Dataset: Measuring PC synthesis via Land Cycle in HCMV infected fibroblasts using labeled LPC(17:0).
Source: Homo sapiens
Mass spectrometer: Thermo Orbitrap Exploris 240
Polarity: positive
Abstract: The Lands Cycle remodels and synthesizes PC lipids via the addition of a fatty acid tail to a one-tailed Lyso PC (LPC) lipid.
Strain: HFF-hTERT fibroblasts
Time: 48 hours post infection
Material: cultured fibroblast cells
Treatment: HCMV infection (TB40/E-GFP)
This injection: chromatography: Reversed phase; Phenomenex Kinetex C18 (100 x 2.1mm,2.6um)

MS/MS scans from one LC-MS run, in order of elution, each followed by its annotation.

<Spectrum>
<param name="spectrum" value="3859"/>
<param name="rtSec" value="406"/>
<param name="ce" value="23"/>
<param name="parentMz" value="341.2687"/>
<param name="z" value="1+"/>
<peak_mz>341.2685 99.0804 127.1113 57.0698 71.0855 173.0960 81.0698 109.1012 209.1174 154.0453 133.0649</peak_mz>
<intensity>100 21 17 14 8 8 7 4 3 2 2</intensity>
<assignment>"C20H37O4+ (precursor)" "C6H11O+" "C8H15O+" "C4H9+" "C5H11+" "C12H13O+" "C6H9+" "C8H13+" "" "" "C9H9O+"</assignment>
</Spectrum>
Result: Ion formula C20H37O4+; adduct and structure open.

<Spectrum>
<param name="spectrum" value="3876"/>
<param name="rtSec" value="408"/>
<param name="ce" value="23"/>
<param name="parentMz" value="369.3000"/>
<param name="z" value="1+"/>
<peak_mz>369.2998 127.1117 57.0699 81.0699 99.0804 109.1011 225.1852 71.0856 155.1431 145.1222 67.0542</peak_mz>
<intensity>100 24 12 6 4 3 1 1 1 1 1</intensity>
<assignment>"C22H41O4+ (precursor)" "C8H15O+" "C4H9+" "C6H9+" "C6H11O+" "C8H13+" "C14H25O2+" "C5H11+" "C10H19O+" "" ""</assignment>
</Spectrum>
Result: Ion formula C22H41O4+; adduct and structure open. Class: Fatty Acyls.

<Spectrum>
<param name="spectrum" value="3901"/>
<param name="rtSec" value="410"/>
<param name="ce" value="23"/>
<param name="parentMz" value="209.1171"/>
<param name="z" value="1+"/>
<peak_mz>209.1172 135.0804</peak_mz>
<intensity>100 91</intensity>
<assignment>"C12H17O3+ (precursor)" "C9H11O+ (C3H6O2 lost)"</assignment>
</Spectrum>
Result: Ion formula C12H17O3+; adduct and structure open.

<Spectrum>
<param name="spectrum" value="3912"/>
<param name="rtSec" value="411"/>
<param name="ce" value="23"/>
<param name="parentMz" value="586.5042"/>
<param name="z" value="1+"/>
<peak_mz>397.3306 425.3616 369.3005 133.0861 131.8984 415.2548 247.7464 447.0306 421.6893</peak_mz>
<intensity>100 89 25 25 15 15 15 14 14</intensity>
<assignment>"C24H45O4+" "C26H49O4+" "C22H41O4+" "" "" "" "" "" ""</assignment>
</Spectrum>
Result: Ion C34H68NO6+, likely [M+NH4]+ of C34H64O6; structure open.

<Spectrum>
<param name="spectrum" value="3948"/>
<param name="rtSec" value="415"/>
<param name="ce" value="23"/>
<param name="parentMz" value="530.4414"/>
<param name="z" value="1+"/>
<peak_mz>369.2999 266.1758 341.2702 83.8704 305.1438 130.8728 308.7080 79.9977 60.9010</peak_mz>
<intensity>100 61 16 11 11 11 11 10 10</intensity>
<assignment>"C22H41O4+" "C15H24NO3+" "" "" "" "" "" "" ""</assignment>
</Spectrum>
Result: Ion formula C30H60NO6+; adduct and structure open.

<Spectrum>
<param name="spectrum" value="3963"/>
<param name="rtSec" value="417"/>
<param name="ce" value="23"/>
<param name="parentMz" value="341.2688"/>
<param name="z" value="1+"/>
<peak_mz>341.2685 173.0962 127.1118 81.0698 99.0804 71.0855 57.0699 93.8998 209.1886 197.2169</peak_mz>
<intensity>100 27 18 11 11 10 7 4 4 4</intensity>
<assignment>"C20H37O4+ (precursor)" "C12H13O+" "C8H15O+" "C6H9+" "C6H11O+" "C5H11+" "C4H9+" "" "" ""</assignment>
</Spectrum>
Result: Ion formula C20H37O4+; adduct and structure open.

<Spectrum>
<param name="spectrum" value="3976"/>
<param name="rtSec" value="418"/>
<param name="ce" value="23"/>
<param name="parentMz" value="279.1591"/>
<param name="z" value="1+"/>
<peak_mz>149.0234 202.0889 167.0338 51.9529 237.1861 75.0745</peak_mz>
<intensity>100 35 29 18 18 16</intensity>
<assignment>"C8H5O3+" "" "C8H7O4+" "" "" ""</assignment>
</Spectrum>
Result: Ion formula C16H23O4+; adduct and structure open. Possibly formed in the source.

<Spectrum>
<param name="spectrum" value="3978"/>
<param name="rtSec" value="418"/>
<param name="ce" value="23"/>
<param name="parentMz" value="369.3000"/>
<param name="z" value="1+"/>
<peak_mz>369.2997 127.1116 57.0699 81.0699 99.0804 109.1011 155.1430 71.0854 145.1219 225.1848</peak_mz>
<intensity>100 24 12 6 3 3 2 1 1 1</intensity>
<assignment>"C22H41O4+ (precursor)" "C8H15O+" "C4H9+" "C6H9+" "C6H11O+" "C8H13+" "C10H19O+" "C5H11+" "C8H17O2+" ""</assignment>
</Spectrum>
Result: Ion formula C22H41O4+; adduct and structure open. Possibly formed in the source.

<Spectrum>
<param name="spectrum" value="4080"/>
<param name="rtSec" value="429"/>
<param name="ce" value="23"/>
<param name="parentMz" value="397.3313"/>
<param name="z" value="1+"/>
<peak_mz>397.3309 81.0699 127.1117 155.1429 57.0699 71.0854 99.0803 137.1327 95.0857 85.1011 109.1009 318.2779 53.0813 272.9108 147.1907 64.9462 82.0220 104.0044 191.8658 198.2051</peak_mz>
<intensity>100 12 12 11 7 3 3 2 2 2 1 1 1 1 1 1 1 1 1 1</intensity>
<assignment>"C24H45O4+ (precursor)" "C6H9+" "C8H15O+" "C10H19O+" "C4H9+" "C5H11+" "C6H11O+" "C10H17+" "C7H11+" "C6H13+" "C8H13+" "" "" "" "" "" "" "" "" ""</assignment>
</Spectrum>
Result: Ion formula C24H45O4+; adduct and structure open.

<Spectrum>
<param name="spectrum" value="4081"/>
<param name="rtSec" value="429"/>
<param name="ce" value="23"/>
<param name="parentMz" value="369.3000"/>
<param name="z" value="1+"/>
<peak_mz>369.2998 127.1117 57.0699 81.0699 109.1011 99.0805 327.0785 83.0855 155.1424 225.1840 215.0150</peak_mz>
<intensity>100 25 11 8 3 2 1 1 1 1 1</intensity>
<assignment>"C22H41O4+ (precursor)" "C8H15O+" "C4H9+" "C6H9+" "C8H13+" "C6H11O+" "" "C6H11+" "C10H19O+" "C14H25O2+" ""</assignment>
</Spectrum>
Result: Ion formula C22H41O4+; adduct and structure open.

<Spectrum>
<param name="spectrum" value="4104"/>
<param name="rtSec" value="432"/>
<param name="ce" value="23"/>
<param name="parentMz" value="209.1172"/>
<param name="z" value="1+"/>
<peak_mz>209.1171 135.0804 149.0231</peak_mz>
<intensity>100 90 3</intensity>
<assignment>"C12H17O3+ (precursor)" "C9H11O+ (C3H6O2 lost)" ""</assignment>
</Spectrum>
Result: Ion formula C12H17O3+; adduct and structure open.

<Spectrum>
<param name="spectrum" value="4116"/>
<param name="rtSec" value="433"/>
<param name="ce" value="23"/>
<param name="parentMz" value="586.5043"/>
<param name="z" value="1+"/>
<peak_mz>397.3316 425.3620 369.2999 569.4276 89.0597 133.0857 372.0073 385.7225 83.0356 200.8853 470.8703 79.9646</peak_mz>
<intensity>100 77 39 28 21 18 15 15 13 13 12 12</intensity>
<assignment>"C24H45O4+" "C26H49O4+" "C22H41O4+" "" "" "" "" "" "" "" "" ""</assignment>
</Spectrum>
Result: Ion formula probably C34H68NO6+.

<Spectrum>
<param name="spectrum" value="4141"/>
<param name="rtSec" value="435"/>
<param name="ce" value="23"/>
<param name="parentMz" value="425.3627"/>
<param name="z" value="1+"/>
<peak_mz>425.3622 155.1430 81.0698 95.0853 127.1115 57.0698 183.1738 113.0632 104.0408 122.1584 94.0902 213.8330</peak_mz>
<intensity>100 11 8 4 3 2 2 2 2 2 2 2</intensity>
<assignment>"C26H49O4+ (precursor)" "C10H19O+" "C6H9+" "C7H11+" "C8H15O+" "C4H9+" "C12H23O+" "" "" "" "" ""</assignment>
</Spectrum>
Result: Ion formula C26H49O4+; adduct and structure open. Possibly formed in the source.

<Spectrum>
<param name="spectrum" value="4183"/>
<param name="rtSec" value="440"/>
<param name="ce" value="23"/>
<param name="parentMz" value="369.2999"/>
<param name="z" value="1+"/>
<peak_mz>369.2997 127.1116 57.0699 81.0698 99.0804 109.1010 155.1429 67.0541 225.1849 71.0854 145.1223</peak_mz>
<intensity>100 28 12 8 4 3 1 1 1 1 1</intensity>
<assignment>"C22H41O4+ (precursor)" "C8H15O+" "C4H9+" "C6H9+" "C6H11O+" "C8H13+" "C10H19O+" "C5H7+" "C14H25O2+" "" ""</assignment>
</Spectrum>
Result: Ion formula C22H41O4+; adduct and structure open. Class: Fatty Acyls. Possibly formed in the source.

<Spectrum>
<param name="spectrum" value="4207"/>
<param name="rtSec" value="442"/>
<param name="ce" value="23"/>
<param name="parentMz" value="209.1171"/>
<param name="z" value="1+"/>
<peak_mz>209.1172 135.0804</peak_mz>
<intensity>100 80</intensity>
<assignment>"C12H17O3+ (precursor)" "C9H11O+ (C3H6O2 lost)"</assignment>
</Spectrum>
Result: Ion formula C12H17O3+; adduct and structure open.

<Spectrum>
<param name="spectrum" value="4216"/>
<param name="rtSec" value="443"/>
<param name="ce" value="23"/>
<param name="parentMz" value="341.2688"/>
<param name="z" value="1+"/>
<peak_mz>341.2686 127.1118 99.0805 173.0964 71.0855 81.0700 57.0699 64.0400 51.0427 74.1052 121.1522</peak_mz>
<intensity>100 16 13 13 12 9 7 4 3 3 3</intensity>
<assignment>"C20H37O4+ (precursor)" "C8H15O+" "C6H11O+" "C12H13O+" "C5H11+" "C6H9+" "C4H9+" "" "" "" ""</assignment>
</Spectrum>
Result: Ion formula C20H37O4+; adduct and structure open.

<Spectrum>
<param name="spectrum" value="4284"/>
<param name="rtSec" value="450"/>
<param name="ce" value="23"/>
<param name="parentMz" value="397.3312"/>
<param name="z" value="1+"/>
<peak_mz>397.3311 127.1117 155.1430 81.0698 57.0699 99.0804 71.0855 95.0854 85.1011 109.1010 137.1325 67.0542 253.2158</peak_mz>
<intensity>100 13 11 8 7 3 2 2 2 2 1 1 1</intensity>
<assignment>"C24H45O4+ (precursor)" "C8H15O+" "C10H19O+" "C6H9+" "C4H9+" "C6H11O+" "C5H11+" "C7H11+" "C6H13+" "C8H13+" "C10H17+" "C5H7+" "C16H29O2+"</assignment>
</Spectrum>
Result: Ion formula C24H45O4+; adduct and structure open. Possibly formed in the source.

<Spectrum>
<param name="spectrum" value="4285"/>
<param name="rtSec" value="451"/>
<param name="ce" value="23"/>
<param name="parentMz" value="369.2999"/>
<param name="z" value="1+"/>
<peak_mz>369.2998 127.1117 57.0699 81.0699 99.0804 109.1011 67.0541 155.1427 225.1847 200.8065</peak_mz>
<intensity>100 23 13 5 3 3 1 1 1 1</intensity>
<assignment>"C22H41O4+ (precursor)" "C8H15O+" "C4H9+" "C6H9+" "C6H11O+" "C8H13+" "C5H7+" "C10H19O+" "C14H25O2+" ""</assignment>
</Spectrum>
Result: Ion formula C22H41O4+; adduct and structure open. Possibly formed in the source.

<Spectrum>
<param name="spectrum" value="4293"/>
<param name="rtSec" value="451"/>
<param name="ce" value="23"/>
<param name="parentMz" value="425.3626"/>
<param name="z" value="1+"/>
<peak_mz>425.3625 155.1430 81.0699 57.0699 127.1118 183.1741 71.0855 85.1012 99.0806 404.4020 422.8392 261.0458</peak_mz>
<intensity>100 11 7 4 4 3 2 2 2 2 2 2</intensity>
<assignment>"C26H49O4+ (precursor)" "C10H19O+" "C6H9+" "C4H9+" "C8H15O+" "C12H23O+" "C5H11+" "C6H13+" "C6H11O+" "" "" ""</assignment>
</Spectrum>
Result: Ion formula C26H49O4+; adduct and structure open. Possibly formed in the source.

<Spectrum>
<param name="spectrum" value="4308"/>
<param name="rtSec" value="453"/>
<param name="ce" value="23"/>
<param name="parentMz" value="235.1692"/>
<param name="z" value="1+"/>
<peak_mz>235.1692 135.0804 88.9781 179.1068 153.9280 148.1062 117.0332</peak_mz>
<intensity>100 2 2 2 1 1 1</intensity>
<assignment>"C15H23O2+ (precursor)" "C9H11O+" "" "C11H15O2+ (C4H8 lost)" "" "" "C8H5O+"</assignment>
</Spectrum>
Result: Ion formula C15H23O2+; adduct and structure open.

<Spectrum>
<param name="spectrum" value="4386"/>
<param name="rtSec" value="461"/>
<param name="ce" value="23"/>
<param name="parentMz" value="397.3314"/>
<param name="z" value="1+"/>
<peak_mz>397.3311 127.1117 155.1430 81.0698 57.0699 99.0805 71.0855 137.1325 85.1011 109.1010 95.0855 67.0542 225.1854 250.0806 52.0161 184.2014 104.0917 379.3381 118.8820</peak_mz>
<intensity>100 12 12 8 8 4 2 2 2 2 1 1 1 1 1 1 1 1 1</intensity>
<assignment>"C24H45O4+ (precursor)" "C8H15O+" "C10H19O+" "C6H9+" "C4H9+" "C6H11O+" "C5H11+" "C10H17+" "C6H13+" "C8H13+" "C7H11+" "C5H7+" "C14H25O2+" "" "" "" "" "" ""</assignment>
</Spectrum>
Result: Ion formula C24H45O4+; adduct and structure open. Possibly formed in the source.

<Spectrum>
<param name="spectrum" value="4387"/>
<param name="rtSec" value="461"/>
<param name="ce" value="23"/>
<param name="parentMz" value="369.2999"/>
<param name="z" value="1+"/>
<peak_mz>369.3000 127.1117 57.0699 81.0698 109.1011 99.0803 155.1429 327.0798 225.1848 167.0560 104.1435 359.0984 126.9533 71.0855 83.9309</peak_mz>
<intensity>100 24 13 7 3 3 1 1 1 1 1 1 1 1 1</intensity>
<assignment>"C22H41O4+ (precursor)" "C8H15O+" "C4H9+" "C6H9+" "C8H13+" "C6H11O+" "C10H19O+" "" "C14H25O2+" "" "" "" "" "" ""</assignment>
</Spectrum>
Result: Ion formula C22H41O4+; adduct and structure open. Possibly formed in the source.

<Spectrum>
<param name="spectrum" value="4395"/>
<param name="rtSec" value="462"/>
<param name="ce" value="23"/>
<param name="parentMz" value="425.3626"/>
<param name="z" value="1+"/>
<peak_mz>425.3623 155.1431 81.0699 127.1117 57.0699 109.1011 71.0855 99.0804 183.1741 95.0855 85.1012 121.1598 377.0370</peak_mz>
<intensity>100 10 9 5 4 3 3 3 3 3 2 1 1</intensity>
<assignment>"C26H49O4+ (precursor)" "C10H19O+" "C6H9+" "C8H15O+" "C4H9+" "C8H13+" "C5H11+" "C6H11O+" "C12H23O+" "C7H11+" "C6H13+" "" ""</assignment>
</Spectrum>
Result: Ion formula C26H49O4+; adduct and structure open. Possibly formed in the source.

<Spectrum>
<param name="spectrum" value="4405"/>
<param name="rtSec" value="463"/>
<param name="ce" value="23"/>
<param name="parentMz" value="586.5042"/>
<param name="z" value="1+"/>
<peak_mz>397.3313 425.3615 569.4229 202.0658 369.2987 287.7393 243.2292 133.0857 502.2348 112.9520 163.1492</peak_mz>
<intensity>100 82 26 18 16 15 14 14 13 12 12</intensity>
<assignment>"C24H45O4+" "C26H49O4+" "" "" "C22H41O4+" "" "" "" "" "" ""</assignment>
</Spectrum>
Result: Ion formula probably C34H68NO6+.

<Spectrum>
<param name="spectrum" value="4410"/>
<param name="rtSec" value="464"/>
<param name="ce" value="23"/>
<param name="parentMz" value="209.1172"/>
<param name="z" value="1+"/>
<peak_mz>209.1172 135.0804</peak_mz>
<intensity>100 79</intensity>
<assignment>"C12H17O3+ (precursor)" "C9H11O+ (C3H6O2 lost)"</assignment>
</Spectrum>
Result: Ion formula C12H17O3+; adduct and structure open.
